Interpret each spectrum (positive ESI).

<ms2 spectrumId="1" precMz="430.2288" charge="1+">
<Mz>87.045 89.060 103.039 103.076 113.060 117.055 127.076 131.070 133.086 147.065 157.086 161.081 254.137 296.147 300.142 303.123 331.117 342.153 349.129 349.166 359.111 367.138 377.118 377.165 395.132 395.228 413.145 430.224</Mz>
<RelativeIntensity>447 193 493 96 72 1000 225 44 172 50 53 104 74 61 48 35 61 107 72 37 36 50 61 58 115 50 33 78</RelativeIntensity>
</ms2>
C17H36NO11+; most likely C17H32O11 as [M+NH4]+. No structure assigned. Likely class: Carboxylic acids and derivatives. It comes off at 4.5 min.
Ranked candidates for C17H32O11 [M+NH4]+: COC(=O)COCCOCCOCCOCCOCCOCCOCC(=O)O: 0.44 | not listed: 0.56
Peaks: 87.045 C4H7O2+ | 89.060 C4H9O2+ | 103.039 C4H7O3+ | 103.076 C5H11O2+ | 113.060 C6H9O2+ | 117.055 C5H9O3+ | 127.076 C7H11O2+ | 131.070 C6H11O3+ | 133.086 C6H13O3+ | 147.065 C6H11O4+ | 157.086 C8H13O3+ | 161.081 C7H13O4+

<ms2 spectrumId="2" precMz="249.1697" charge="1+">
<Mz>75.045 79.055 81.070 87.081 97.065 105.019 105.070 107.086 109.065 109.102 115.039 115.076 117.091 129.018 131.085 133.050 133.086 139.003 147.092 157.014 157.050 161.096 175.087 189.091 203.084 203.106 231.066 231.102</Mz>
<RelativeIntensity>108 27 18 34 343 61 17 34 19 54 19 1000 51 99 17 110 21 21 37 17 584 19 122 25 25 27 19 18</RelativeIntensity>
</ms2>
C12H25O5+; most likely C12H24O5 as [M+H]+. No structure assigned. It comes off at 4.5 min.
Peaks: 75.045 C3H7O2+ | 97.065 C6H9O+ | 105.019 C3H5O4+ | 109.102 C8H13+ | 115.076 C6H11O2+ | 117.091 C6H13O2+ | 133.050 C5H9O4+

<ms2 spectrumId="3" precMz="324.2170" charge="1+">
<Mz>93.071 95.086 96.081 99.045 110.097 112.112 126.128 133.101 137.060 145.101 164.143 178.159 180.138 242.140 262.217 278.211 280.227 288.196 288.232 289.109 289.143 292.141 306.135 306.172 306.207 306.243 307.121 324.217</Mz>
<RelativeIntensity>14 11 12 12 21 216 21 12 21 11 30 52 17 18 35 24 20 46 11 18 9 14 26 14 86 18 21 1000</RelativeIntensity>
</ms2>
The ion is C18H30NO4+. It comes off at 4.5 min.
Peaks: 93.071 C7H9+ | 95.086 C7H11+ | 96.081 C6H10N+ | 99.045 C5H7O2+ | 110.097 C7H12N+ | 112.112 C7H14N+ | 126.128 C8H16N+ | 133.101 C10H13+ | 137.060 C8H9O2+ | 145.101 C11H13+ | 164.143 C11H18N+ | 178.159 C12H20N+ | 180.138 C11H18NO+ | 242.140 C12H20NO4+ (C6H10 lost) | 262.217 C17H28NO+ (CH2O3 lost) | 280.227 C17H30NO2+ (CO2 lost) | 288.196 C18H26NO2+ (2 H2O lost) | 306.207 C18H28NO3+ (H2O lost) | 324.217 precursor

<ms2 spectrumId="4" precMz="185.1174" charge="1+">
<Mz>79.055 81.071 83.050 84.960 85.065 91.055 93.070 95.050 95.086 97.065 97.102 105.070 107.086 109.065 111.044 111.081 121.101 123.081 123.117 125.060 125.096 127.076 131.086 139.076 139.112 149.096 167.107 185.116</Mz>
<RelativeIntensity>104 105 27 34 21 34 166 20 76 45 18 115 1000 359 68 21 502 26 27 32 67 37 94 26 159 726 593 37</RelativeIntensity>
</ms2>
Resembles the [M+H]+ spectrum of Loliolide (CC1(C)CC(O)CC2(C)OC(=O)C=C12, m/z 197.1172); the precursor differs by -C. Ion C10H17O3+, neutral C10H16O3. Treat the relationship as a lead only. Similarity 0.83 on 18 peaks. It comes off at 4.6 min.
Peaks: 79.055 C6H7+ | 81.071 C6H9+ | 83.050 C5H7O+ | 91.055 C7H7+ (C3H10O3 lost) | 93.070 C7H9+ (C3H8O3 lost) | 95.050 C6H7O+ (C4H10O2 lost) | 95.086 C7H11+ (C3H6O3 lost) | 97.065 C6H9O+ (C4H8O2 lost) | 97.102 C7H13+ (C3H4O3 lost) | 105.070 C8H9+ (C2H8O3 lost) | 107.086 C8H11+ (C2H6O3 lost) | 109.065 C7H9O+ (C3H8O2 lost) | 111.044 C6H7O2+ (C4H10O lost) | 111.081 C7H11O+ (C3H6O2 lost) | 121.101 C9H13+ (CH2O2 + H2O lost) | 123.081 C8H11O+ (C2H6O2 lost) | 123.117 C9H15+ (CH2O3 lost) | 125.060 C7H9O2+ (C3H8O lost) | 125.096 C8H13O+ (C2H4O2 lost) | 131.086 C10H11+ (3 H2O lost) | 139.076 C8H11O2+ (C2H6O lost) | 139.112 C9H15O+ (CH2O2 lost) | 149.096 C10H13O+ (2 H2O lost) | 167.107 C10H15O2+ (H2O lost) | 185.116 precursor

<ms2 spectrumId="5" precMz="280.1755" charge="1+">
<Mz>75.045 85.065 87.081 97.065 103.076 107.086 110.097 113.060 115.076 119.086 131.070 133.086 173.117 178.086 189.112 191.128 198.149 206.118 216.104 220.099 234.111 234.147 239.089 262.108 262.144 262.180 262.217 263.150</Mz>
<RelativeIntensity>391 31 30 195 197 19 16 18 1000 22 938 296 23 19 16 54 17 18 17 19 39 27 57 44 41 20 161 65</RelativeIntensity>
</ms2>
C12H26NO6+; most likely C12H22O6 as [M+NH4]+. No structure assigned. It comes off at 4.7 min.
Peaks: 75.045 C3H7O2+ | 97.065 C6H9O+ | 103.076 C5H11O2+ | 115.076 C6H11O2+ | 131.070 C6H11O3+ | 133.086 C6H13O3+ | 191.128 C9H19O4+ (C3H7NO2 lost) | 263.150 C12H23O6+ (NH3 lost)

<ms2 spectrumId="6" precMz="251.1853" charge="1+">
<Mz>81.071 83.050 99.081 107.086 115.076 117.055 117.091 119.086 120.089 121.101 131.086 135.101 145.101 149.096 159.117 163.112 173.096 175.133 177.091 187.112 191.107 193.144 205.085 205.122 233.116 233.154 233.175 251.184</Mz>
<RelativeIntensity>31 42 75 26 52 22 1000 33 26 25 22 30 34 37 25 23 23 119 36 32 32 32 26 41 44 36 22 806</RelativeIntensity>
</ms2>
No confident match or formula. It comes off at 4.7 min.

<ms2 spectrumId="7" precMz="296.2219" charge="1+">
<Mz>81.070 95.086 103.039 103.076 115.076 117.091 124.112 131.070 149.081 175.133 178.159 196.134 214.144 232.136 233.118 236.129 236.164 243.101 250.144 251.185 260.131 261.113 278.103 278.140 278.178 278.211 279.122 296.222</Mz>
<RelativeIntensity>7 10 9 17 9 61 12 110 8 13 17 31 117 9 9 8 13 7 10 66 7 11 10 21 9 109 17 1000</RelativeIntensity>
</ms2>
The ion is C17H30NO3+. It comes off at 4.7 min.
Peaks: 81.070 C6H9+ | 95.086 C7H11+ | 103.039 C4H7O3+ | 103.076 C5H11O2+ | 115.076 C6H11O2+ | 117.091 C6H13O2+ | 124.112 C8H14N+ | 131.070 C6H11O3+ | 175.133 C9H19O3+ | 178.159 C12H20N+ | 196.134 C11H18NO2+ | 214.144 C11H20NO3+ (C6H10 lost) | 236.164 C14H22NO2+ (C3H8O lost) | 278.211 C17H28NO2+ (H2O lost) | 296.222 precursor

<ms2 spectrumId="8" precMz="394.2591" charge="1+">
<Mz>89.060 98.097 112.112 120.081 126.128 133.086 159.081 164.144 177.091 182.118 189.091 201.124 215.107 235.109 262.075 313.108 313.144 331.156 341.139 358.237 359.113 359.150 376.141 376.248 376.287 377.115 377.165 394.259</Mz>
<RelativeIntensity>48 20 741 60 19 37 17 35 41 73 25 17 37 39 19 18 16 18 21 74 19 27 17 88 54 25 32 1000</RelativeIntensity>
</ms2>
The ion is C22H36NO5+. It comes off at 4.8 min.
Peaks: 112.112 C7H14N+ | 120.081 C8H10N+ | 164.144 C11H18N+ | 177.091 C11H13O2+ | 182.118 C10H16NO2+ | 215.107 C14H15O2+ | 358.237 C22H32NO3+ (2 H2O lost) | 376.248 C22H34NO4+ (H2O lost) | 394.259 precursor

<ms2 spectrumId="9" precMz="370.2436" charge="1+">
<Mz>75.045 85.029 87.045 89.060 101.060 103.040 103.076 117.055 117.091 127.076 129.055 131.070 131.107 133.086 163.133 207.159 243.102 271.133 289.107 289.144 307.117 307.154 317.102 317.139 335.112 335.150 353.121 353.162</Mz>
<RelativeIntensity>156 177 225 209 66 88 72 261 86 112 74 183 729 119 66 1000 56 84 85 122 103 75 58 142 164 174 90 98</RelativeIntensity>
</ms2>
C16H36NO8+; most likely C16H32O8 as [M+NH4]+. No structure assigned. It comes off at 4.8 min.
Peaks: 75.045 C3H7O2+ | 85.029 C4H5O2+ | 87.045 C4H7O2+ | 89.060 C4H9O2+ | 101.060 C5H9O2+ | 103.040 C4H7O3+ | 103.076 C5H11O2+ | 117.055 C5H9O3+ | 117.091 C6H13O2+ | 127.076 C7H11O2+ | 129.055 C6H9O3+ | 131.070 C6H11O3+ | 131.107 C7H15O2+ | 133.086 C6H13O3+ | 163.133 C8H19O3+ | 207.159 C10H23O4+

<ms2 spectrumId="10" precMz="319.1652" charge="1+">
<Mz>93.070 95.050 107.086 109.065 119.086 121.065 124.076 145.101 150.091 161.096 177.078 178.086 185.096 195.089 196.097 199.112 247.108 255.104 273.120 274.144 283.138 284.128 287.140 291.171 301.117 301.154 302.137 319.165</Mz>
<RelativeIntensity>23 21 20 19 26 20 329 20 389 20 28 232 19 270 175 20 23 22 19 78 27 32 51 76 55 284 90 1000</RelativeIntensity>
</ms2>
The ion is C17H23N2O4+. It comes off at 4.8 min.
Peaks: 93.070 C7H9+ | 95.050 C6H7O+ | 107.086 C8H11+ | 109.065 C7H9O+ | 119.086 C9H11+ | 121.065 C8H9O+ | 124.076 C7H10NO+ | 145.101 C11H13+ | 150.091 C9H12NO+ | 161.096 C11H13O+ | 178.086 C10H12NO2+ | 185.096 C13H13O+ | 195.089 C10H13NO3+• | 196.097 C10H14NO3+ | 199.112 C14H15O+ | 247.108 C13H15N2O3+ (C4H8O lost) | 274.144 C16H20NO3+ (CH3NO lost) | 287.140 C16H19N2O3+ (CH4O lost) | 291.171 C16H23N2O3+ (CO lost) | 319.165 precursor

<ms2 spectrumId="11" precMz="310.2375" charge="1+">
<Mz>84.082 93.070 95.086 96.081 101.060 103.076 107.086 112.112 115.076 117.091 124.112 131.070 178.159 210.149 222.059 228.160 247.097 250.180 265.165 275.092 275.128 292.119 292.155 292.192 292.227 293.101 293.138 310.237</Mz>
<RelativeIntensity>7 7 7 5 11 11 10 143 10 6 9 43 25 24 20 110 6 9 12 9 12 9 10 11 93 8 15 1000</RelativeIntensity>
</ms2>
The ion is C18H32NO3+. It comes off at 4.8 min.
Peaks: 84.082 C5H10N+ | 93.070 C7H9+ | 95.086 C7H11+ | 101.060 C5H9O2+ | 103.076 C5H11O2+ | 107.086 C8H11+ | 112.112 C7H14N+ | 115.076 C6H11O2+ | 117.091 C6H13O2+ | 124.112 C8H14N+ | 131.070 C6H11O3+ | 178.159 C12H20N+ | 210.149 C12H20NO2+ | 228.160 C12H22NO3+ (C6H10 lost) | 250.180 C15H24NO2+ (C3H8O lost) | 292.227 C18H30NO2+ (H2O lost) | 310.237 precursor

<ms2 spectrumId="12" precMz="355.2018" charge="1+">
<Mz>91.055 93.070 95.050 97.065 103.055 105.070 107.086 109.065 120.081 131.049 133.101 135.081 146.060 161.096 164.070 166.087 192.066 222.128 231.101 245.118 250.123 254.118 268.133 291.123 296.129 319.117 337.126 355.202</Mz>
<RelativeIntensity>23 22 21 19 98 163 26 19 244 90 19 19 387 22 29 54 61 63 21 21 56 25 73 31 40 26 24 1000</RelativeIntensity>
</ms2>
The ion is C21H27N2O3+. It comes off at 4.9 min.
Peaks: 91.055 C7H7+ | 93.070 C7H9+ | 95.050 C6H7O+ | 97.065 C6H9O+ | 103.055 C8H7+ | 105.070 C8H9+ | 107.086 C8H11+ | 109.065 C7H9O+ | 120.081 C8H10N+ | 131.049 C9H7O+ | 133.101 C10H13+ | 135.081 C9H11O+ | 146.060 C9H8NO+ | 161.096 C11H13O+ | 164.070 C9H10NO2+ | 166.087 C9H12NO2+ | 192.066 C10H10NO3+ | 222.128 C16H16N+ | 231.101 C14H15O3+ | 245.118 C15H17O3+ | 250.123 C17H16NO+ | 254.118 C16H16NO2+ | 268.133 C17H18NO2+ (C4H9NO lost) | 296.129 C18H18NO3+ (C3H9N lost) | 355.202 precursor

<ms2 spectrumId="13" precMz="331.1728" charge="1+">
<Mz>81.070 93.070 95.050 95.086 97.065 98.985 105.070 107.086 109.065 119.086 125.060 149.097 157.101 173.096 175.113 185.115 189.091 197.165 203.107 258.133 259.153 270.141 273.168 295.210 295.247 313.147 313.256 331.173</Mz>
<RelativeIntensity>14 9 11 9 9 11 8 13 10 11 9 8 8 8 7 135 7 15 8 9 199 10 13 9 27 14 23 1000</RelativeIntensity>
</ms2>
C14H28NaO7+; most likely C14H28O7 as [M+Na]+. No structure assigned. This ion alone may not settle the call. It comes off at 4.9 min.
Peaks: 81.070 C6H9+ | 93.070 C7H9+ | 95.050 C6H7O+ | 95.086 C7H11+ | 97.065 C6H9O+ | 107.086 C8H11+ | 109.065 C7H9O+ | 119.086 C9H11+ | 125.060 C7H9O2+ | 149.097 C10H13O+ | 157.101 C12H13+ | 185.115 C8H18NaO3+ | 259.153 C11H24NaO5+ (C3H4O2 lost) | 273.168 C12H26NaO5+ (C2H2O2 lost) | 331.173 precursor

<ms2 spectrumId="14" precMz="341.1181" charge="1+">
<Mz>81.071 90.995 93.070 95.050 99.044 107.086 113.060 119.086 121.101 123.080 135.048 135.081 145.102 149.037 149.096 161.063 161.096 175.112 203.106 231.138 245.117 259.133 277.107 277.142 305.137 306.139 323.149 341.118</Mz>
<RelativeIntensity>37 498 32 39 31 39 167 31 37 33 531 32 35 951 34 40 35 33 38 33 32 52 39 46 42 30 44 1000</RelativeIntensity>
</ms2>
Unassigned. It comes off at 5.0 min.

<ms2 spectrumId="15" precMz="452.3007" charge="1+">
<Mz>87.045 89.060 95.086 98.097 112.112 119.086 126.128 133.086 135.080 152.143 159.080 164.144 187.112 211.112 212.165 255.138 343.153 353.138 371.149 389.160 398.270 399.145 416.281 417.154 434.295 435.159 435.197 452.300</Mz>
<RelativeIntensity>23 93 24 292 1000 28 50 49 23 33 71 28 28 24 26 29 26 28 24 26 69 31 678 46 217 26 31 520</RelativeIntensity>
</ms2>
The ion is C25H42NO6+. It comes off at 5.0 min.
Peaks: 98.097 C6H12N+ | 112.112 C7H14N+ | 126.128 C8H16N+ | 159.080 C11H11O+ | 398.270 C25H36NO3+ (3 H2O lost) | 416.281 C25H38NO4+ (2 H2O lost) | 452.300 precursor

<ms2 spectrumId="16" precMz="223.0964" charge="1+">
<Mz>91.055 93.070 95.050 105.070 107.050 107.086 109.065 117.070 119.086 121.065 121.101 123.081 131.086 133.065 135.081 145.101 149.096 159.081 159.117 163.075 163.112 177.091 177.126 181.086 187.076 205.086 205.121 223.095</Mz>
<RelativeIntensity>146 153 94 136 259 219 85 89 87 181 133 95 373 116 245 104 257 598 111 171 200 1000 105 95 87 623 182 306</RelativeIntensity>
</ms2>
The ion is C12H15O4+. It comes off at 5.1 min.
Peaks: 91.055 C7H7+ | 93.070 C7H9+ | 95.050 C6H7O+ | 105.070 C8H9+ | 107.050 C7H7O+ | 107.086 C8H11+ | 109.065 C7H9O+ | 117.070 C9H9+ | 119.086 C9H11+ | 121.065 C8H9O+ | 121.101 C9H13+ | 123.081 C8H11O+ | 131.086 C10H11+ (C2H4O4 lost) | 133.065 C9H9O+ (C3H6O3 lost) | 135.081 C9H11O+ (C3H4O3 lost) | 145.101 C11H13+ (CH2O4 lost) | 149.096 C10H13O+ (C2H2O3 lost) | 159.081 C11H11O+ (CH2O2 + H2O lost) | 163.075 C10H11O2+ (C2H4O2 lost) | 177.091 C11H13O2+ (CH2O2 lost) | 181.086 C10H13O3+ (C2H2O lost) | 187.076 C12H11O2+ (2 H2O lost) | 205.086 C12H13O3+ (H2O lost) | 223.095 precursor

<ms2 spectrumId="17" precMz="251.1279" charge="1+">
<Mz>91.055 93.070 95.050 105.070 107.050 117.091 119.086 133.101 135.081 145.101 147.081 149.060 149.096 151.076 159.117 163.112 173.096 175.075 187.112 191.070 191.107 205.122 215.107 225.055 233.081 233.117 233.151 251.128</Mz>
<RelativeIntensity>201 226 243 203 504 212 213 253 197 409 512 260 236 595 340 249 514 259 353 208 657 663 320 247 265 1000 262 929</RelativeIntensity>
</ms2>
C14H19O4+; most likely C14H18O4 as [M+H]+. No structure assigned. It comes off at 5.1 min.
Peaks: 91.055 C7H7+ | 93.070 C7H9+ | 95.050 C6H7O+ | 105.070 C8H9+ | 107.050 C7H7O+ | 117.091 C6H13O2+ | 119.086 C9H11+ | 133.101 C10H13+ | 135.081 C9H11O+ | 145.101 C11H13+ | 147.081 C10H11O+ | 149.060 C9H9O2+ | 149.096 C10H13O+ | 151.076 C9H11O2+ | 159.117 C12H15+ (C2H4O4 lost) | 163.112 C11H15O+ (C3H4O3 lost) | 173.096 C12H13O+ (C2H6O3 lost) | 175.075 C11H11O2+ (C3H8O2 lost) | 187.112 C13H15O+ (CH2O2 + H2O lost) | 191.070 C11H11O3+ (C3H8O lost) | 191.107 C12H15O2+ (C2H4O2 lost) | 205.122 C13H17O2+ (CH2O2 lost) | 215.107 C14H15O2+ (2 H2O lost) | 233.117 C14H17O3+ (H2O lost) | 251.128 precursor

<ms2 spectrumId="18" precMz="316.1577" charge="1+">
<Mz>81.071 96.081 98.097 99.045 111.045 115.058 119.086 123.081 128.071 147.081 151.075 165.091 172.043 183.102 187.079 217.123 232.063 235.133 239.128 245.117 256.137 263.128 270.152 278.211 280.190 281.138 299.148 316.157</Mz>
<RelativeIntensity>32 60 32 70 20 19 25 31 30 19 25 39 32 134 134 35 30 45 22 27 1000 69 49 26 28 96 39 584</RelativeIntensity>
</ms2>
C15H26NO4S+; most likely C15H25NO4S as [M+H]+. No structure assigned. It comes off at 5.2 min.
Peaks: 96.081 C6H10N+ | 99.045 C5H7O2+ | 183.102 C10H15O3+ | 187.079 C9H15O2S+ | 235.133 C14H19O3+ (CH7NOS lost) | 256.137 C13H22NO2S+ (C2H4O2 lost) | 270.152 C14H24NO2S+ (CH2O2 lost) | 316.157 precursor

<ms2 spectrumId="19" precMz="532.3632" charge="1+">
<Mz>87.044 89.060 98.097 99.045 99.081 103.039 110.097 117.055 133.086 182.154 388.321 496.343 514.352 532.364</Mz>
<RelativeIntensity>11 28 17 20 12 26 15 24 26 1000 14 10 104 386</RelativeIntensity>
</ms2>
Ion formula probably C31H50NO6+. It comes off at 5.2 min.
Peaks: 182.154 C11H20NO+ | 514.352 C31H48NO5+ (H2O lost) | 532.364 precursor

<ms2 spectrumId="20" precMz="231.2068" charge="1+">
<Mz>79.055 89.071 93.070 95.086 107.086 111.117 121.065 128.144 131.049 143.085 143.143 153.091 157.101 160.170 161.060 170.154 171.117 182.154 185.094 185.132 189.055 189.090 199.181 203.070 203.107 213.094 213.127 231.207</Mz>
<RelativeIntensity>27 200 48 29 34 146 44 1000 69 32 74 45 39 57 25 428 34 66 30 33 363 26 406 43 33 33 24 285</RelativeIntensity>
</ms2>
C12H27N2O2+; most likely C12H26N2O2 as [M+H]+. No structure assigned. It comes off at 5.3 min.
Peaks: 89.071 C3H9N2O+ | 93.070 C7H9+ | 111.117 C8H15+ | 121.065 C8H9O+ | 128.144 C8H18N+ | 143.143 C9H19O+ (C3H8N2O lost) | 160.170 C9H22NO+ (C3H5NO lost) | 170.154 C10H20NO+ (C2H7NO lost) | 182.154 C11H20NO+ (CH7NO lost) | 199.181 C11H23N2O+ (CH4O lost) | 231.207 precursor

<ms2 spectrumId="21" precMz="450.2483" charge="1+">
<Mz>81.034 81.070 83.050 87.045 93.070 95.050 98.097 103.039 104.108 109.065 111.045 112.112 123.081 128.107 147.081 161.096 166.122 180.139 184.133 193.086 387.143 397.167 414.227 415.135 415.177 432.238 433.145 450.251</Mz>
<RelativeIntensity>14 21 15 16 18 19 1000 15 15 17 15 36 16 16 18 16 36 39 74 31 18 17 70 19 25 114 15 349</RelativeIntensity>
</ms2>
C24H36NO7+; most likely C24H35NO7 as [M+H]+. No structure assigned. It comes off at 5.4 min.
Peaks: 98.097 C6H12N+ | 184.133 C10H18NO2+ | 414.227 C24H32NO5+ (2 H2O lost) | 432.238 C24H34NO6+ (H2O lost) | 450.251 precursor

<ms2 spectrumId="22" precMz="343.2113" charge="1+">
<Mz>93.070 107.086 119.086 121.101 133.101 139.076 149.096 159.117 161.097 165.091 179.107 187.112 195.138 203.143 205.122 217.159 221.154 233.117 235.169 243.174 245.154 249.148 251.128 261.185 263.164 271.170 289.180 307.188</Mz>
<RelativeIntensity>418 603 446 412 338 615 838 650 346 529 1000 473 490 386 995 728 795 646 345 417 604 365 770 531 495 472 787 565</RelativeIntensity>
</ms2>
The ion is C18H31O6+. It comes off at 5.4 min.
Peaks: 93.070 C7H9+ | 107.086 C8H11+ | 119.086 C9H11+ | 121.101 C9H13+ | 133.101 C10H13+ | 139.076 C8H11O2+ | 149.096 C10H13O+ | 159.117 C12H15+ | 161.097 C11H13O+ | 165.091 C10H13O2+ | 179.107 C11H15O2+ | 187.112 C13H15O+ | 195.138 C12H19O2+ | 217.159 C15H21O+ | 221.154 C14H21O2+ | 235.169 C15H23O2+ | 243.174 C17H23O+ | 245.154 C16H21O2+ (C2H10O4 lost) | 249.148 C15H21O3+ (C3H10O3 lost) | 261.185 C17H25O2+ (CH6O4 lost) | 263.164 C16H23O3+ (C2H8O3 lost) | 271.170 C18H23O2+ (H8O4 lost) | 289.180 C18H25O3+ (3 H2O lost)

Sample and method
Source given for the study: environmental samples
Mass spectrometer: Q Exactive
Preparation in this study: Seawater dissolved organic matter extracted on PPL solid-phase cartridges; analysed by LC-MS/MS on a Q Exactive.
Sample: material: seawater dissolved organic matter (PPL extract); extract: PPL solid phase extraction; setting: coastal survey (SMART)
Project: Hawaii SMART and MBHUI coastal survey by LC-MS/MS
